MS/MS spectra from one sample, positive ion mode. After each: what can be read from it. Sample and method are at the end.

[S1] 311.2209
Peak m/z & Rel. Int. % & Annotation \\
95.085 & 5 & C7H11+ \\
105.071 & 4 & C8H9+ \\
107.085 & 7 & C8H11+ \\
119.086 & 4 &  \\
121.064 & 8 & C8H9O+ \\
125.095 & 5 & C8H13O+ \\
131.049 & 7 & C9H7O+ \\
131.087 & 3 &  \\
133.102 & 5 & C10H13+ \\
135.044 & 3 &  \\
135.078 & 3 &  \\
137.059 & 4 & C8H9O2+ \\
141.069 & 26 & C11H9+ \\
151.110 & 3 &  \\
161.060 & 4 &  \\
165.126 & 3 &  \\
169.064 & 25 &  \\
197.057 & 9 &  \\
227.070 & 6 &  \\
275.201 & 8 & C18H27O2+ (2 H2O lost) \\
293.210 & 100 & C18H29O3+ (H2O lost) \\
294.213 & 17 &  \\
Assignment: Composition C18H31O4+; not identified further. Estimated probability 0.99. Retention 6.8 min.

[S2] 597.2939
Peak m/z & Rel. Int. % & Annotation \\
112.075 & 40 & C6H10NO+ \\
135.043 & 12 & C8H7O2+ \\
159.042 & 8 &  \\
164.105 & 16 & C10H14NO+ \\
169.064 & 14 & C12H9O+ \\
192.101 & 16 & C11H14NO2+ \\
197.059 & 9 & C13H9O2+ \\
199.075 & 18 & C13H11O2+ \\
201.055 & 30 & C12H9O3+ \\
227.070 & 100 & C14H11O3+ \\
228.073 & 16 &  \\
253.083 & 11 & C16H13O3+ \\
260.122 & 9 &  \\
286.143 & 75 & C17H20NO3+ \\
287.150 & 12 &  \\
312.159 & 70 & C19H22NO3+ \\
313.160 & 14 &  \\
338.169 & 8 &  \\
484.209 & 8 & C30H30NO5+ \\
512.210 & 10 &  \\
595.279 & 8 &  \\
597.296 & 9 & C36H41N2O6+ precursor \\
Assignment: C36H41N2O6+; most likely C36H40N2O6 as [M+H]+. No structure assigned. Class: Benzodioxoles. Estimated probability 0.98. Retention 7.3 min.
Structure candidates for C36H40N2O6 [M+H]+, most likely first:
O=C(C1C=CC(C=Cc2ccc3c(c2)OCO3)C(C=Cc2ccc3c(c2)OCO3)C1C(=O)N1CCCCC1)N1CCCCC1: 0.07
Pipercyclobutanamide B, O=C(C=CC1C(C=CC=Cc2ccc3c(c2)OCO3)C(C(=O)N2CCCCC2)C1c1ccc2c(c1)OCO2)N1CCCCC1: 0.05
O=C(C=CC1C(C=Cc2ccc3c(c2)OCO3)C(C=Cc2ccc3c(c2)OCO3)C1C(=O)N1CCCCC1)N1CCCCC1: 0.04
O=C(C=CC1C(C=Cc2ccc3c(c2)OCO3)C(C=CC(=O)N2CCCCC2)C1c1ccc2c(c1)OCO2)N1CCCCC1 (in silico): 0.04
something else: 0.80

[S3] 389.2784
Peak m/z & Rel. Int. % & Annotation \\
86.096 & 6 & C5H12N+ \\
98.096 & 4 &  \\
112.074 & 7 & C6H10NO+ \\
135.043 & 74 & C8H7O2+ \\
136.046 & 8 &  \\
222.184 & 10 & C14H24NO+ \\
344.221 & 100 & C21H30NO3+ (C2H7N lost) \\
345.223 & 25 &  \\
346.227 & 4 &  \\
Assignment: C23H37N2O3+; most likely C23H33NO3 as [M+NH4]+. No structure assigned. Class: Benzodioxoles. Estimated probability 0.91. Retention 7.4 min.
Structure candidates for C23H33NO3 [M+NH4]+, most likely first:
11-(1,3-benzodioxol-5-yl)-1-piperidin-1-ylundec-10-en-1-one, O=C(CCCCCCCCC=Cc1ccc2c(c1)OCO2)N1CCCCC1 (in silico): 0.21
something else: 0.79

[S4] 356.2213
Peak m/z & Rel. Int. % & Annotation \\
93.071 & 3 &  \\
103.054 & 5 & C8H7+ \\
117.070 & 3 &  \\
123.043 & 4 & C7H7O2+ \\
131.049 & 21 & C9H7O+ \\
135.043 & 100 & C8H7O2+ \\
135.119 & 3 &  \\
136.048 & 9 &  \\
157.065 & 5 & C11H9O+ \\
161.059 & 10 & C10H9O2+ \\
173.058 & 5 & C11H9O2+ \\
187.075 & 4 & C12H11O2+ \\
215.106 & 4 & C14H15O2+ \\
Assignment: Composition C22H30NO3+; not identified further. Class: Benzodioxoles. Estimated probability 1.00. Retention 7.4 min.

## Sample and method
Source given for the study: food metagenome
Instrument: maXis
Material: food
Extract: ethanol-water
Method: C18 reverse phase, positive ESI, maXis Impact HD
Data set: GFOP - Food - Plate1-26;28
Accession: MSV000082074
